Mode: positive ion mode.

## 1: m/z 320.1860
84.0446=1.6 C4H6NO+; 86.0966=22.6 C5H12N+; 99.0444=1.7 C5H7O2+; 101.0600=2.6 C5H9O2+; 110.0604=1.8 C6H8NO+; 111.0441=3.8 C6H7O2+; 116.0705=1.7 C5H10NO2+; 126.0553=3.5 C6H8NO2+; 146.1178=10.5 C7H16NO2+; 168.0655=2.1 C8H10NO3+; 169.0861=4.1 C9H13O3+; 285.0976=1.6; 288.1617=5.7; 302.1409=3.8; 302.1759=3.9 C18H24NO3+; 302.2119=1.7; 303.1373=1.8; 320.1863=100.0 C18H26NO4+ (precursor)
Assignment: The ion is C18H26NO4+. RT 233 s.

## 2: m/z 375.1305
85.0287=12.9 C4H5O2+; 86.0965=3.8; 97.0286=25.2 C5H5O2+; 115.0391=9.5 C5H7O3+; 172.0868=9.2 C10H10N3+; 206.1178=4.8 C12H16NO2+; 214.0984=4.0 C12H12N3O+; 216.0775=6.6 C11H10N3O2+; 243.0877=100.0 C12H11N4O2+; 260.1023=3.5; 285.0983=23.2 C14H13N4O3+; 297.0974=3.2; 322.1365=3.3; 339.1091=9.9 C17H15N4O4+; 340.1102=3.5; 343.1238=3.9; 357.1188=42.5 C17H17N4O5+; 375.1302=79.6 C17H19N4O6+ (precursor)
Assignment: C17H19N4O6+; most likely C17H18N4O6 as [M+H]+. No structure assigned. Likely class: Pteridines and derivatives. RT 238 s.
Ranked candidates for C17H18N4O6 [M+H]+: Cc1cc2nc3c(=O)[nH]c(=O)nc-3n(CC(O)C(O)C(=O)CO)c2cc1C: 0.30 | Cc1cc2nc3c(=O)[nH]c(=O)nc-3n(CC3OC(O)C(O)C3O)c2cc1C: 0.12 | not listed: 0.58

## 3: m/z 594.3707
83.0495=2.2; 87.0443=12.5 C4H7O2+; 89.0599=100.0 C4H9O2+; 99.0442=3.2; 101.0599=13.2; 107.0705=2.4; 131.0705=3.8 C6H11O3+; 133.0861=86.4 C6H13O3+; 145.0863=10.2; 175.0974=2.0 C8H15O4+; 177.1125=23.1 C8H17O4+; 189.1120=4.1; 195.1229=3.4; 215.1287=3.1; 221.1392=2.2 C10H21O5+; 239.1488=4.3; 283.1751=2.9; 577.3452=8.3 C25H53O14+
Assignment: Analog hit: dodecaethylene glycol | OCCOCCOCCOCCOCCOCCOCCOCCOCCOCCOCCOCCO | [M+NH4]+ | delta +30.0106 | +CH2O. That gives C25H52O14 ([M+NH4]+). Treat the relationship as a lead only. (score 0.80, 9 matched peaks). RT 251 s.

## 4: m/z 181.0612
92.0496=1.4; 104.0133=2.0; 107.0857=2.7; 112.0395=1.3; 121.0650=8.1; 121.1013=1.9; 122.0237=1.4; 139.0865=1.1; 140.0344=100.0 C6H6NO3+; 163.0506=2.1; 167.0454=38.1 C7H7N2O3+; 181.0611=31.9 C8H9N2O3+ (precursor)
Assignment: The ion is C8H9N2O3+. Likely class: Pyridines and derivatives. RT 209 s.

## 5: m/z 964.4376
84.0442=5.7 C4H6NO+; 93.0769=5.4; 116.0707=9.0 C5H10NO2+; 119.8811=5.7; 126.0555=11.8 C6H8NO2+; 138.0551=41.9 C7H8NO2+; 142.0865=76.1 C7H12NO2+; 144.0661=9.0 C6H10NO3+; 168.0666=7.1 C8H10NO3+; 185.7878=6.1; 186.0771=11.2; 187.1080=100.0 C8H15N2O3+; 204.0868=7.6 C8H14NO5+; 253.1196=11.9; 290.1723=21.0; 301.1387=5.6; 330.1664=27.2 C14H24N3O6+
Assignment: The ion is C40H66N7O20+. RT 225 s.

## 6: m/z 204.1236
83.0495=2.7; 84.0446=3.8; 85.0286=2.5; 102.0551=6.2 C4H8NO2+; 112.0759=2.6; 112.1123=29.1 C7H14N+; 115.0755=4.2 C6H11O2+; 126.0553=6.4 C6H8NO2+; 126.0916=3.3; 130.0504=2.6; 130.1228=2.7; 138.0553=8.3 C7H8NO2+; 140.0709=2.9; 144.0658=5.2 C6H10NO3+; 154.0861=2.8; 158.1179=100.0 C8H16NO2+; 172.0971=3.2; 204.1224=8.4 C9H18NO4+ (precursor)
Assignment: The ion is C9H18NO4+. RT 75 s.

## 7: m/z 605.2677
84.0446=33.7 C4H6NO+; 116.0707=29.9 C5H10NO2+; 144.0657=71.4 C6H10NO3+; 150.0552=5.3 C8H8NO2+; 158.0815=12.1 C7H12NO3+; 159.0656=11.7 C7H11O4+; 176.0920=100.0 C7H14NO4+; 182.0814=15.1 C9H12NO3+; 210.0763=8.2 C10H12NO4+; 242.1027=10.0 C11H16NO5+; 255.0978=5.0 C11H15N2O5+; 269.1132=5.9 C12H17N2O5+; 270.0973=8.9 C12H16NO6+; 287.1236=4.2 C12H19N2O6+; 302.1236=6.4 C13H20NO7+; 319.1505=29.3 C13H23N2O7+; 462.2094=9.3 C19H32N3O10+; 605.2684=5.4 C25H41N4O13+ (precursor)
Assignment: C25H41N4O13+; most likely C25H40N4O13 as [M+H]+. No structure assigned. RT 237 s.
Ranked candidates for C25H40N4O13 [M+H]+: COC(=O)CCC(NC(=O)CCC(NC(=O)CCC(NC(=O)CCC(N)C(=O)OC)C(=O)OC)C(=O)OC)C(=O)OC (in silico): 0.15 | not listed: 0.85

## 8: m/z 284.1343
85.0289=1.4; 95.0129=5.0 C5H3O2+; 97.0286=4.4 C5H5O2+; 103.0392=10.1 C4H7O3+; 111.0444=2.3; 115.0392=5.7 C5H7O3+; 121.0286=2.7; 127.0392=100.0 C6H7O3+; 139.0393=4.9 C7H7O3+; 157.0499=2.8; 167.0341=4.7 C8H7O4+; 169.0501=2.7; 181.0498=2.5; 185.0450=7.8 C8H9O5+; 199.0605=13.5 C9H11O5+; 203.0561=1.5; 217.0711=3.3; 235.0818=15.8 C9H15O7+
Assignment: C10H22NO8+; most likely C10H18O8 as [M+NH4]+. No structure assigned. Likely class: Organooxygen compounds. RT 84 s.
Ranked candidates for C10H18O8 [M+NH4]+: COC(=O)C1(OC)CC(O)C(O)C(C(O)CO)O1 (in silico): 0.16 | COC1(C(=O)O)CC(O)CC(C(O)C(O)CO)O1: 0.04 | not listed: 0.80

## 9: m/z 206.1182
75.0445=8.2 C3H7O2+; 86.0602=2.9; 100.0760=7.5 C5H10NO+; 105.0703=6.4 C8H9+; 107.0858=5.6 C8H11+; 116.0527=3.3; 118.0654=4.8 C8H8N+; 119.0732=22.3 C8H9N+•; 129.0703=5.6 C10H9+; 134.0965=4.3 C9H12N+; 135.0808=11.0 C9H11O+; 146.0603=6.8 C9H8NO+; 146.0968=100.0 C10H12N+; 174.0918=10.9 C11H12NO+; 174.1278=4.4; 178.0497=4.7; 188.1072=13.4 C12H14NO+; 206.1178=94.7 C12H16NO2+ (precursor)
Assignment: The ion is C12H16NO2+. Possibly formed in the source. RT 192 s.

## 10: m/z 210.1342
75.0443=6.3 C3H7O2+; 83.0494=32.2 C5H7O+; 85.0287=64.0 C4H5O2+; 85.0650=17.5 C5H9O+; 87.0443=100.0 C4H7O2+; 99.0443=38.9 C5H7O2+; 101.0235=8.4 C4H5O3+; 101.0600=13.2 C5H9O2+; 111.0443=24.6 C6H7O2+; 113.0599=8.7 C6H9O2+; 115.0755=11.3 C6H11O2+; 129.0548=28.8 C6H9O3+; 136.0760=16.2; 143.0342=11.0; 143.0705=26.6 C7H11O3+; 161.0813=34.1 C7H13O4+; 178.0862=8.3; 192.1022=6.9
Assignment: C8H20NO5+; most likely C8H16O5 as [M+NH4]+. No structure assigned. RT 74 s.

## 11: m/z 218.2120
84.0447=1.6; 86.0966=3.7 C5H12N+; 87.0807=1.6 C5H11O+; 87.0998=1.9; 97.1014=4.2 C7H13+; 114.1279=4.2 C7H16N+; 116.1071=4.1 C6H14NO+; 118.0865=7.0 C5H12NO2+; 126.0551=2.9; 138.0552=1.9; 140.0711=2.2; 144.1023=2.0; 158.0818=2.0; 168.0656=1.9; 186.0766=1.7; 200.1442=1.9; 200.2013=21.7 C12H26NO+; 218.2120=100.0 C12H28NO2+ (precursor)
Assignment: C12H28NO2+; most likely C12H27NO2 as [M+H]+. No structure assigned. RT 157 s.

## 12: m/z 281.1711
84.0447=11.1 C4H6NO+; 96.0445=4.7 C5H6NO+; 97.0287=3.6; 98.0603=6.5 C5H8NO+; 126.0553=58.3 C6H8NO2+; 127.0393=3.4; 138.0553=70.2 C7H8NO2+; 144.0659=31.8 C6H10NO3+; 168.0659=30.2 C8H10NO3+; 175.0181=2.4; 186.0765=52.0 C8H12NO4+; 204.0872=100.0 C8H14NO5+; 231.1067=2.6; 236.1134=25.8 C9H18NO6+; 245.1290=8.8; 249.1163=7.1; 263.0443=6.2; 263.1388=8.5
Assignment: C11H25N2O6+; most likely C11H21NO6 as [M+NH4]+. No structure assigned. Likely class: Organooxygen compounds. RT 53 s.
Ranked candidates for C11H21NO6 [M+NH4]+: CC(=O)NC1C(OC(C)C)OC(CO)C(O)C1O: 0.41 | CCCOC1OC(CO)C(O)C(O)C1NC(C)=O: 0.26 | not listed: 0.33

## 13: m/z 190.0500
75.0444=10.6; 98.0602=3.6; 116.0498=1.0; 158.0817=1.5; 162.0553=100.0 C9H8NO2+; 190.0503=72.1 C10H8NO3+ (precursor)
Assignment: C10H8NO3+; most likely C10H7NO3 as [M+H]+. No structure assigned. RT 173 s.
Ranked candidates for C10H7NO3 [M+H]+: Kynurenic acid, O=C(O)c1cc(=O)c2ccccc2[nH]1: 0.26 | (4-oxo-1H-quinolin-2-yl) formate, O=COc1cc(=O)c2ccccc2[nH]1: 0.03 | not listed: 0.71

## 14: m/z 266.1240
99.0443=5.7 C5H7O2+; 111.0443=15.9 C6H7O2+; 117.0547=1.4; 125.0236=3.6; 139.0392=100.0 C7H7O3+; 167.0343=4.9 C8H7O4+; 185.0448=5.4 C8H9O5+; 188.1073=2.1; 199.0605=50.8 C9H11O5+; 202.1228=1.2; 207.0655=3.5; 216.1029=3.5; 217.0711=1.7; 230.1178=3.1; 234.1131=5.8; 248.1285=45.4; 249.1303=1.3; 252.0882=1.3
Assignment: C10H20NO7+; most likely C10H16O7 as [M+NH4]+. No structure assigned. RT 206 s.

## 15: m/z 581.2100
116.0709=0.7; 166.0477=3.4 C6H7F3NO+; 277.0797=0.7; 291.0956=1.2; 309.1061=2.4 C18H17N2OS+; 327.1170=1.1; 375.1187=1.1; 393.1262=2.1; 410.1557=1.3; 451.1816=7.2 C29H24FN2O2+; 452.1656=7.2 C27H25F3NS+; 470.1760=1.6; 476.1630=0.6; 535.2044=2.1 C31H30F3N2OS+; 536.1863=12.1 C31H29F3NO2S+; 553.2132=27.8 C31H32F3N2O2S+; 563.1970=0.7; 581.2075=100.0 C32H32F3N2O3S+ (precursor)
Assignment: C32H32F3N2O3S+ fits the precursor and fragments; [M+H]+ of C32H31F3N2O3S. Structure not assigned. RT 201 s.

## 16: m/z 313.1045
108.0557=11.3 C5H6N3+; 120.0446=34.9 C7H6NO+; 161.0963=5.3; 176.0571=80.6 C7H6N5O+ (*Cc1cnc2nc(N)nc(O)c2n1); 182.0814=5.3; 194.0676=6.1 C7H8N5O2+; 236.0929=5.0 C13H10N5+; 268.1190=4.6; 269.1149=11.4 C13H13N6O+; 277.1075=6.2; 281.1137=10.4; 295.0930=43.3; 295.1271=8.7; 295.1659=5.2; 296.0284=6.6; 296.1132=11.7; 296.1512=4.8; 313.1036=100.0 C14H13N6O3+ (precursor)
Assignment: C14H12N6O3, seen as [M+H]+; assigned to Pteroic acid, Nc1nc(O)c2nc(CNc3ccc(C(=O)O)cc3)cnc2n1. Likely class: Pteridines and derivatives. RT 210 s.
Ranked candidates for C14H12N6O3 [M+H]+: Pteroic acid, Nc1nc(O)c2nc(CNc3ccc(C(=O)O)cc3)cnc2n1: 1.00 | not listed: 0.00

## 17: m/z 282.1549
88.0760=6.0; 95.0494=9.7 C6H7O+; 97.0288=7.1 C5H5O2+; 109.0650=6.6 C7H9O+; 111.0444=6.1 C6H7O2+; 123.0805=7.7 C8H11O+; 125.0601=6.3 C7H9O2+; 137.0601=8.7 C8H9O2+; 151.0756=24.2 C9H11O2+; 169.0502=7.0 C8H9O4+; 169.0863=10.0 C9H13O3+; 179.0707=25.5 C10H11O3+; 197.0454=7.7; 197.0813=100.0 C10H13O4+; 215.0561=10.1; 215.0920=40.9 C10H15O5+; 233.1027=8.6 C10H17O6+; 264.1245=6.2
Assignment: Ion formula probably C11H24NO7+. RT 92 s.

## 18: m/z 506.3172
83.0496=4.2 C5H7O+; 84.0810=4.8; 86.0967=3.5; 87.0442=11.3 C4H7O2+; 89.0599=100.0 C4H9O2+; 99.0442=5.5 C5H7O2+; 101.0598=15.5 C5H9O2+; 133.0861=89.5 C6H13O3+; 145.0862=15.7 C7H13O3+; 177.1125=21.5 C8H17O4+; 189.1122=7.3 C9H17O4+; 195.1227=5.8 C8H19O5+; 239.1501=5.3 C10H23O6+; 283.1751=2.2; 474.1868=4.0; 488.1614=4.0; 489.1872=2.1; 489.2917=16.8 C21H45O12+
Assignment: C21H48NO12+; most likely C21H44O12 as [M+NH4]+. No structure assigned. RT 229 s.
Ranked candidates for C21H44O12 [M+NH4]+: OCCOCCOCCOCCOCCOCC(O)COCCOCCOCCOCCO (in silico): 0.06 | OCCOCCOCCOCCOCCOCCOCC(O)COCCOCCOCCO (in silico): 0.06 | not listed: 0.88

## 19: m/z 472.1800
111.0439=40.0 C6H7O2+; 227.1078=45.7 C15H15O2+; 285.1134=48.0; 313.1077=40.9 C18H17O5+; 331.1188=44.5 C18H19O6+; 345.1345=38.3 C19H21O6+; 359.1133=56.2 C19H19O7+; 373.1292=55.3 C20H21O7+; 377.1257=47.6; 391.1400=75.3 C20H23O8+; 405.1198=43.2 C20H21O9+; 409.1526=49.2; 419.1296=60.7; 419.1735=39.5; 423.1319=41.9; 437.1450=100.0 C21H25O10+; 447.3495=48.6; 455.1606=51.0
Assignment: The ion is C21H30NO11+. RT 254 s.

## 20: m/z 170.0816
82.0655=15.0 C5H8N+; 83.0495=32.6 C5H7O+; 84.0447=13.3 C4H6NO+; 86.0603=9.0 C4H8NO+; 96.0447=6.0 C5H6NO+; 98.0602=7.3 C5H8NO+; 100.0760=4.5 C5H10NO+; 110.0603=26.6 C6H8NO+; 111.0443=76.3 C6H7O2+; 124.0760=4.1 C7H10NO+; 126.0553=5.0 C6H8NO2+; 128.0708=100.0 C6H10NO2+; 128.9510=6.7; 138.0552=8.3 C7H8NO2+; 138.0914=5.6; 146.9619=5.1; 152.0710=8.4 C8H10NO2+; 170.0816=13.7 C8H12NO3+ (precursor)
Assignment: The ion is C8H12NO3+. Possibly formed in the source. RT 89 s.

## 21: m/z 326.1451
75.0445=55.0 C3H7O2+; 111.0444=14.0 C6H7O2+; 115.0394=10.0 C5H7O3+; 127.0393=33.7 C6H7O3+; 139.0393=29.7 C7H7O3+; 155.0343=84.0 C7H7O4+; 167.0344=56.5 C8H7O4+; 171.0657=31.1 C8H11O4+; 185.0450=44.4; 195.0294=40.1 C9H7O5+; 199.0605=45.7 C9H11O5+; 213.0404=8.6 C9H9O6+; 227.0556=29.5 C10H11O6+; 245.0661=100.0 C10H13O7+; 259.0817=84.8 C11H15O7+; 308.1138=12.1; 308.1514=6.7; 309.1430=10.2
Assignment: C12H24NO9+; most likely C12H20O9 as [M+NH4]+. No structure assigned. RT 203 s.

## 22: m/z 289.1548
86.0977=1.5; 144.0657=1.1; 176.0920=2.4; 214.1103=3.3; 229.1340=10.3 C14H17N2O+; 242.1052=3.0; 257.1287=100.0 C15H17N2O2+; 271.1072=1.4; 289.1548=26.6 C16H21N2O3+ (precursor)
Assignment: The ion is C16H21N2O3+. RT 220 s.

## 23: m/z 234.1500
83.0495=7.3 C5H7O+; 101.0600=2.8 C5H9O2+; 110.0604=5.2 C6H8NO+; 111.0444=8.6 C6H7O2+; 125.0602=3.1 C7H9O2+; 128.0708=12.9 C6H10NO2+; 142.0866=8.3 C7H12NO2+; 143.0706=2.9; 160.0974=9.4; 170.0816=8.6; 181.0864=8.4; 184.0972=5.0; 185.0450=5.5; 188.1074=4.4 C12H14NO+; 199.0970=11.3; 202.1071=7.5; 217.1081=7.1; 234.1496=100.0 C14H20NO2+ (precursor)
Assignment: The ion is C14H20NO2+. RT 117 s.

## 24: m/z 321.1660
125.0711=43.2 C6H9N2O+; 126.0555=22.6 C6H8NO2+; 128.0710=26.6 C6H10NO2+; 135.0444=30.8 C8H7O2+; 152.0710=23.5 C8H10NO2+; 161.0713=25.4 C9H9N2O+; 167.0820=25.2 C8H11N2O2+; 176.0712=23.1 C10H10NO2+; 177.0664=38.9; 193.0977=73.1 C10H13N2O2+; 194.0816=45.1 C10H12NO3+; 195.0652=34.2 C10H11O4+; 203.0825=29.3 C11H11N2O2+; 235.1084=100.0 C12H15N2O3+; 253.1190=77.0 C12H17N2O4+; 271.1297=52.0 C12H19N2O5+; 289.1398=77.3 C12H21N2O6+; 303.1592=24.2
Assignment: C13H25N2O7+; most likely C13H24N2O7 as [M+H]+. No structure assigned. RT 71 s.

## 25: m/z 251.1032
84.0814=1.2; 86.0967=1.1; 88.0396=24.0 C3H6NO2+; 124.0761=1.1; 129.0548=1.2; 146.0604=100.0 C9H8NO+; 205.1374=1.2; 206.1180=3.0; 215.0822=4.1 C12H11N2O2+; 216.0669=1.3; 219.1136=1.8; 223.1447=1.1; 233.0951=2.3; 233.1293=5.3; 234.1122=2.1; 251.1031=10.8 C12H15N2O4+ (precursor)
Assignment: C12H15N2O4+; most likely C12H14N2O4 as [M+H]+. No structure assigned. RT 145 s.
Ranked candidates for C12H14N2O4 [M+H]+: COC(=O)C(N)CC1(O)C(=O)Nc2ccccc21 (in silico): 0.10 | not listed: 0.90

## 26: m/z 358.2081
81.0338=39.9 C5H5O+; 83.0494=28.4 C5H7O+; 87.0443=65.4 C4H7O2+; 89.0600=30.9 C4H9O2+; 95.0494=14.8 C6H7O+; 99.0443=38.7 C5H7O2+; 105.0701=18.9 C8H9+; 107.0705=12.7 C4H11O3+; 111.0443=100.0 C6H7O2+; 113.0599=36.1 C6H9O2+; 122.0965=15.9; 129.0549=20.8 C6H9O3+; 131.0704=12.9 C6H11O3+; 137.0601=15.1 C8H9O2+; 155.0707=71.3 C8H11O3+; 173.0815=21.7 C8H13O4+; 199.0968=34.4; 341.1818=57.0 C14H29O9+
Assignment: C14H32NO9+; most likely C14H28O9 as [M+NH4]+. No structure assigned. RT 127 s.

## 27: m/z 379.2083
100.0758=11.1 C5H10NO+; 110.0603=11.7 C6H8NO+; 112.0761=32.0 C6H10NO+; 119.0277=13.7; 126.0556=12.6 C6H8NO2+; 138.0555=17.0 C7H8NO2+; 153.1027=57.5 C8H13N2O+; 169.0497=31.0 C8H9O4+; 176.0380=11.4; 198.0767=24.5 C9H12NO4+; 238.1073=24.7; 298.1295=18.7 C14H20NO6+; 329.1717=27.3 C15H25N2O6+; 347.1826=77.3 C15H27N2O7+; 348.1660=29.2 C15H26NO8+; 361.1025=11.0; 361.2002=15.3; 379.2069=100.0 C16H31N2O8+ (precursor)
Assignment: The ion is C16H31N2O8+. Another ion of the same compound would help confirm this. RT 72 s.

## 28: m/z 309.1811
120.0809=7.3 C8H10N+; 203.1212=4.1; 218.1411=3.3 C13H18N2O+•; 219.1499=3.7 C13H19N2O+; 221.1289=33.0 C12H17N2O2+; 234.1362=8.1 C13H18N2O2+•; 235.1448=7.1 C13H19N2O2+; 236.1516=3.5 C13H20N2O2+•; 249.1236=3.7 C13H17N2O3+; 249.1605=9.2 C14H21N2O2+; 263.1384=3.2; 277.1190=6.7; 277.1547=3.4 C15H21N2O3+; 279.1702=5.1 C15H23N2O3+; 291.1343=6.1; 291.1706=26.0 C16H23N2O3+; 294.1573=16.5 C15H22N2O4+•; 309.1818=100.0 C16H25N2O4+ (precursor)
Assignment: Ion formula probably C16H25N2O4+. Another ion of the same compound would help confirm this. RT 234 s.

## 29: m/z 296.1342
81.0338=12.1 C5H5O+; 87.0444=22.0 C4H7O2+; 97.0286=60.6 C5H5O2+; 99.0443=30.9 C5H7O2+; 103.0392=11.2 C4H7O3+; 109.0287=14.1 C6H5O2+; 111.0443=13.7 C6H7O2+; 127.0392=65.9 C6H7O3+; 129.0549=12.8 C6H9O3+; 139.0393=11.2 C7H7O3+; 150.0778=45.6; 169.0500=12.6 C8H9O4+; 173.0813=13.3 C8H13O4+; 187.0605=100.0 C8H11O5+; 219.0872=29.5 C9H15O6+; 229.0709=11.2 C10H13O6+; 247.0818=14.3 C10H15O7+; 279.1444=36.7
Assignment: C11H22NO8+; most likely C11H18O8 as [M+NH4]+. No structure assigned. RT 132 s.

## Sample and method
Source given for the study: environmental samples
MS platform: Q Exactive
Run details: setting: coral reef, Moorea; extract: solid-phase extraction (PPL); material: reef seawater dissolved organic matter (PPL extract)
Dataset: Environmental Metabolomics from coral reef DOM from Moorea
